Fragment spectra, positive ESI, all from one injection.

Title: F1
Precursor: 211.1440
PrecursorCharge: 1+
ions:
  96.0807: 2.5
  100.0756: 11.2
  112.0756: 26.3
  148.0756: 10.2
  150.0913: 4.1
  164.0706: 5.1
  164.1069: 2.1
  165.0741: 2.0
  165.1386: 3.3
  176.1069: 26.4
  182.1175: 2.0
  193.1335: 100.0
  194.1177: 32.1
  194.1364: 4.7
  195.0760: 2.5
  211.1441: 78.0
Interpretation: Ion formula C11H19N2O2+; adduct and structure open. Confidence 1.00. RT 0.4 min.
Fragment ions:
  m/z 100.0756 C5H10NO+
  m/z 112.0756 C6H10NO+ (C5H9NO lost)
  m/z 148.0756 C9H10NO+ (C2H9NO lost)
  m/z 150.0913 C9H12NO+ (C2H7NO lost)
  m/z 176.1069 C11H14NO+ (H2O + NH3 lost)
  m/z 193.1335 C11H17N2O+ (H2O lost)
  m/z 194.1177 C11H16NO2+ (NH3 lost)
  m/z 211.1441 C11H19N2O2+ (precursor)

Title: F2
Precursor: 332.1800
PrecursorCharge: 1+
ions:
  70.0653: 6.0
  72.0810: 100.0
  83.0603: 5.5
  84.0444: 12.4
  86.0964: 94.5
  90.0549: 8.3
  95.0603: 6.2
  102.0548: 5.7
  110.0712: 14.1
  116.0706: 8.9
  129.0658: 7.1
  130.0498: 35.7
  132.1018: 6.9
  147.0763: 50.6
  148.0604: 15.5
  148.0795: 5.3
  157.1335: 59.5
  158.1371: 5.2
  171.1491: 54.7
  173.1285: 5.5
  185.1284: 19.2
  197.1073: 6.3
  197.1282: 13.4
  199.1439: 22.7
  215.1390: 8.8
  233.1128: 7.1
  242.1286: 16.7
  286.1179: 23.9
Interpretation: Ion C14H26N3O6+, likely [M+H]+ of C14H25N3O6; structure open. Confidence 0.94. RT 0.4 min.
Fragment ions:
  m/z 70.0653 C4H8N+
  m/z 72.0810 C4H10N+
  m/z 83.0603 C4H7N2+
  m/z 84.0444 C4H6NO+
  m/z 86.0964 C5H12N+
  m/z 90.0549 C3H8NO2+
  m/z 95.0603 C5H7N2+
  m/z 102.0548 C4H8NO2+
  m/z 110.0712 C5H8N3+
  m/z 116.0706 C5H10NO2+
  m/z 129.0658 C5H9N2O2+
  m/z 130.0498 C5H8NO3+
  m/z 132.1018 C6H14NO2+
  m/z 147.0763 C5H11N2O3+
  m/z 148.0604 C5H10NO4+
  m/z 157.1335 C8H17N2O+
  m/z 171.1491 C9H19N2O+
  m/z 173.1285 C8H17N2O2+
  m/z 185.1284 C9H17N2O2+
  m/z 197.1073 C13H13N2+
  m/z 197.1282 C10H17N2O2+
  m/z 199.1439 C10H19N2O2+
  m/z 215.1390 C10H19N2O3+
  m/z 233.1128 C9H17N2O5+ (C5H9NO lost)
  m/z 242.1286 C14H16N3O+ (H10O5 lost)
Chance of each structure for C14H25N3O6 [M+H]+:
  0.16 Val-Val-Asp, CC(C)C(N)C(=O)NC(C(=O)NC(CC(=O)O)C(=O)O)C(C)C
  0.84 other

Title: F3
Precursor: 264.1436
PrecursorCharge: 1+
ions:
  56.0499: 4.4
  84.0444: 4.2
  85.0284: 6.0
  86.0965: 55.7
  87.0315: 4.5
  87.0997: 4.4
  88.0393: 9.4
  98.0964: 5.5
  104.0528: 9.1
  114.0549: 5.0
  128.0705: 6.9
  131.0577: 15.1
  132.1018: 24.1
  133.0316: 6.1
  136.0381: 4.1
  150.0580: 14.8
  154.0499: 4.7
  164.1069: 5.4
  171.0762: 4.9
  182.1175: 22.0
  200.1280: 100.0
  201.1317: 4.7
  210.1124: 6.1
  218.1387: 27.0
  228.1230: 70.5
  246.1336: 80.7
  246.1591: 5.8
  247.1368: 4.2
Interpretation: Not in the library, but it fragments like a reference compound (CC(C)CC(NC(C=O)C(O)C(O)C(O)CO)C(=O)O) offset by -30.0106 = -CH2O. 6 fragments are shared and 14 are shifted. So [M+H]+ of C11H21NO6. The formula is firmer than the structure. RT 0.4 min.
Fragment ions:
  m/z 84.0444 C4H6NO+
  m/z 85.0284 C4H5O2+
  m/z 86.0965 C5H12N+
  m/z 88.0393 C3H6NO2+
  m/z 98.0964 C6H12N+
  m/z 114.0549 C5H8NO2+
  m/z 132.1018 C6H14NO2+
  m/z 164.1069 C10H14NO+
  m/z 182.1175 C10H16NO2+ (CH6O4 lost)
  m/z 200.1280 C10H18NO3+ (CH2O2 + H2O lost)
  m/z 210.1124 C11H16NO3+ (3 H2O lost)
  m/z 218.1387 C10H20NO4+ (CH2O2 lost)
  m/z 228.1230 C11H18NO4+ (2 H2O lost)
  m/z 246.1336 C11H20NO5+ (H2O lost)

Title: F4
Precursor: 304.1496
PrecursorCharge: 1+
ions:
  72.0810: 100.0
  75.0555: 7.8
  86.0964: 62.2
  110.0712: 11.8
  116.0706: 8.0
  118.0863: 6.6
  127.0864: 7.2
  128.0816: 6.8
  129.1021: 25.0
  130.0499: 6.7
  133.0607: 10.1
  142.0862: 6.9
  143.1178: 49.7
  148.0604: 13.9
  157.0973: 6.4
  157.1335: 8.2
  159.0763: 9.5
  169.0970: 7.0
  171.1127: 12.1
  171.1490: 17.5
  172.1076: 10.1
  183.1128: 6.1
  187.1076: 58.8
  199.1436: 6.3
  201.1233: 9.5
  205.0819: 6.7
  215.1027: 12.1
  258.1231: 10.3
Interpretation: Ion C12H22N3O6+, likely [M+H]+ of C12H21N3O6; structure open. Confidence 0.96. RT 0.4 min.
Fragment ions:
  m/z 72.0810 C4H10N+
  m/z 75.0555 C2H7N2O+
  m/z 86.0964 C5H12N+
  m/z 110.0712 C5H8N3+
  m/z 116.0706 C5H10NO2+
  m/z 118.0863 C5H12NO2+
  m/z 127.0864 C6H11N2O+
  m/z 128.0816 C5H10N3O+
  m/z 129.1021 C6H13N2O+
  m/z 130.0499 C5H8NO3+
  m/z 133.0607 C4H9N2O3+
  m/z 142.0862 C7H12NO2+
  m/z 143.1178 C7H15N2O+
  m/z 148.0604 C5H10NO4+
  m/z 157.0973 C7H13N2O2+
  m/z 157.1335 C8H17N2O+
  m/z 159.0763 C6H11N2O3+
  m/z 169.0970 C8H13N2O2+
  m/z 171.1127 C8H15N2O2+
  m/z 171.1490 C9H19N2O+
  m/z 172.1076 C7H14N3O2+
  m/z 183.1128 C9H15N2O2+
  m/z 187.1076 C8H15N2O3+
  m/z 199.1436 C10H19N2O2+
  m/z 201.1233 C9H17N2O3+
  m/z 205.0819 C7H13N2O5+ (C5H9NO lost)
  m/z 215.1027 C9H15N2O4+ (C3H7NO2 lost)
Chance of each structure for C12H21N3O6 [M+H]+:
  0.10 Val-Ala-Asp, CC(NC(=O)C(N)C(C)C)C(=O)NC(CC(=O)O)C(=O)O
  0.04 Gly-Ile-Asp, CCC(C)C(NC(=O)CN)C(=O)NC(CC(=O)O)C(=O)O
  0.86 other

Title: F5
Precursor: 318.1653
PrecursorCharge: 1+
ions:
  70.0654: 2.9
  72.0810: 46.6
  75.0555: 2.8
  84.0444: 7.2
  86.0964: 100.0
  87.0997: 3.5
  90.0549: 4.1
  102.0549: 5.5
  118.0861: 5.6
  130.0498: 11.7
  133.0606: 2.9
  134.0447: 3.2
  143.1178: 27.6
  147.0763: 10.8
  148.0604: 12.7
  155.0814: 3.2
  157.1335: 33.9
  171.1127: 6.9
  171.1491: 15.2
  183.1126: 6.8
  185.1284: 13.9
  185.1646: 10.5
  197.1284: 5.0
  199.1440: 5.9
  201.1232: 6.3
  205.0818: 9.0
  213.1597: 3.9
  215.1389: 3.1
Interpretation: Ion C13H24N3O6+, likely [M+H]+ of C13H23N3O6; structure open. Class: Polypeptides. Confidence 0.97. RT 0.4 min.
Fragment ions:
  m/z 72.0810 C4H10N+
  m/z 84.0444 C4H6NO+
  m/z 86.0964 C5H12N+
  m/z 90.0549 C3H8NO2+
  m/z 102.0549 C4H8NO2+
  m/z 118.0861 C5H12NO2+
  m/z 130.0498 C5H8NO3+
  m/z 143.1178 C7H15N2O+
  m/z 147.0763 C5H11N2O3+
  m/z 148.0604 C5H10NO4+
  m/z 157.1335 C8H17N2O+
  m/z 171.1127 C8H15N2O2+
  m/z 171.1491 C9H19N2O+
  m/z 183.1126 C9H15N2O2+
  m/z 185.1284 C9H17N2O2+
  m/z 185.1646 C10H21N2O+
  m/z 197.1284 C10H17N2O2+
  m/z 199.1440 C10H19N2O2+
  m/z 201.1232 C9H17N2O3+
  m/z 205.0818 C7H13N2O5+

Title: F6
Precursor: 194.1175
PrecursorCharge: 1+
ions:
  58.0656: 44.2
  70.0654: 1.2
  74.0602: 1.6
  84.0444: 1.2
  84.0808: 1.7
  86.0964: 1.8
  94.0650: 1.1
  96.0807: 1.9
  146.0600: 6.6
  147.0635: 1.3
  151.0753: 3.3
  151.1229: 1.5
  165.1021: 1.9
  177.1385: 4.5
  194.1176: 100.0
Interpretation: Ion formula C11H16NO2+; adduct and structure open. Confidence 0.98. RT 0.4 min.
Fragment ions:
  m/z 58.0656 C3H8N+
  m/z 86.0964 C5H12N+
  m/z 96.0807 C6H10N+ (C5H6O2 lost)
  m/z 146.0600 C9H8NO+ (C2H8O lost)
  m/z 151.0753 C9H11O2+ (C2H5N lost)
  m/z 194.1176 C11H16NO2+ (precursor)
Chance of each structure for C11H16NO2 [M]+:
  0.30 2,2-dimethyl-3,4-dihydro-1H-isoquinolin-2-ium-6,7-diol, C[N+]1(C)CCc2cc(O)c(O)cc2C1
  0.10 2,2-dimethyl-3,4-dihydro-1H-isoquinolin-2-ium-5,6-diol, C[N+]1(C)CCc2c(ccc(O)c2O)C1
  0.05 C[N+]1(C)CCc2ccc(O)c(O)c2C1 (in silico)
  0.55 other

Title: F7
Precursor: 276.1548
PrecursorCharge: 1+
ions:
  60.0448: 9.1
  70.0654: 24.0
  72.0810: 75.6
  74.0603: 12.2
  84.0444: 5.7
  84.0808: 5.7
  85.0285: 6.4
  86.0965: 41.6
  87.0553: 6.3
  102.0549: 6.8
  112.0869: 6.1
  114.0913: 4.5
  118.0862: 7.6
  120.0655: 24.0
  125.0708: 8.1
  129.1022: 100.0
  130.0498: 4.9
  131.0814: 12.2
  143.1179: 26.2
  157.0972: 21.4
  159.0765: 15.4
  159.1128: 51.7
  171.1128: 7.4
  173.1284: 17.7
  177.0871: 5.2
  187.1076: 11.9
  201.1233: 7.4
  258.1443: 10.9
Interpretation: Ion C11H22N3O5+, likely [M+H]+ of C11H21N3O5; structure open. Confidence 0.98. RT 0.4 min.
Fragment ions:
  m/z 60.0448 C2H6NO+
  m/z 70.0654 C4H8N+
  m/z 72.0810 C4H10N+
  m/z 74.0603 C3H8NO+
  m/z 84.0444 C4H6NO+
  m/z 84.0808 C5H10N+
  m/z 85.0285 C4H5O2+
  m/z 86.0965 C5H12N+
  m/z 87.0553 C3H7N2O+
  m/z 102.0549 C4H8NO2+
  m/z 112.0869 C5H10N3+
  m/z 114.0913 C6H12NO+
  m/z 118.0862 C5H12NO2+
  m/z 120.0655 C4H10NO3+
  m/z 125.0708 C6H9N2O+
  m/z 129.1022 C6H13N2O+
  m/z 130.0498 C5H8NO3+
  m/z 131.0814 C5H11N2O2+
  m/z 143.1179 C7H15N2O+
  m/z 157.0972 C7H13N2O2+
  m/z 159.0765 C6H11N2O3+
  m/z 159.1128 C7H15N2O2+
  m/z 171.1128 C8H15N2O2+
  m/z 173.1284 C8H17N2O2+
  m/z 177.0871 C6H13N2O4+ (C5H9NO lost)
  m/z 187.1076 C8H15N2O3+ (C3H7NO2 lost)
  m/z 201.1233 C9H17N2O3+ (C2H5NO2 lost)
  m/z 258.1443 C11H20N3O4+ (H2O lost)

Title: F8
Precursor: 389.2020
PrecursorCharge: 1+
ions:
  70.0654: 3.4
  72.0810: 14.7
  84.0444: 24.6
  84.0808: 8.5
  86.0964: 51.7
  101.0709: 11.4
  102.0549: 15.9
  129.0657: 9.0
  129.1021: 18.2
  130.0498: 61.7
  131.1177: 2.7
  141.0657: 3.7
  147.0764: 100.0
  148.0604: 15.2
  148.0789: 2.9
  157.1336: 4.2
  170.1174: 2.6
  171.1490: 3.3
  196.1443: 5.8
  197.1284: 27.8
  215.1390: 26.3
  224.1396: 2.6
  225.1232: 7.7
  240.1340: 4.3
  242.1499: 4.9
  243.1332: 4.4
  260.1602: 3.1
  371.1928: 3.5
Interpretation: Ion C16H29N4O7+, likely [M+H]+ of C16H28N4O7; structure open. Confidence 0.97. RT 0.4 min.
Fragment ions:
  m/z 72.0810 C4H10N+
  m/z 84.0444 C4H6NO+
  m/z 84.0808 C5H10N+
  m/z 86.0964 C5H12N+
  m/z 101.0709 C4H9N2O+
  m/z 102.0549 C4H8NO2+
  m/z 129.0657 C5H9N2O2+
  m/z 129.1021 C6H13N2O+
  m/z 130.0498 C5H8NO3+
  m/z 147.0764 C5H11N2O3+
  m/z 148.0604 C5H10NO4+
  m/z 157.1336 C8H17N2O+
  m/z 196.1443 C10H18N3O+
  m/z 197.1284 C10H17N2O2+
  m/z 215.1390 C10H19N2O3+
  m/z 225.1232 C11H17N2O3+
  m/z 240.1340 C11H18N3O3+
  m/z 242.1499 C11H20N3O3+
  m/z 243.1332 C11H19N2O4+
Chance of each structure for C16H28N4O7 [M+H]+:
  0.15 Glu-Leu-Gln, CC(C)CC(NC(=O)C(N)CCC(=O)O)C(=O)NC(CCC(N)=O)C(=O)O
  0.85 other

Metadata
Source given for the study: environmental samples
MS platform: Q Exactive
Preparation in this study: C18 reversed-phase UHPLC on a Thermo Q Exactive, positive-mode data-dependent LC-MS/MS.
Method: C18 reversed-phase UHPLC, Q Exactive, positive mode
Dataset: EMP 500 Metabolomics
Tags: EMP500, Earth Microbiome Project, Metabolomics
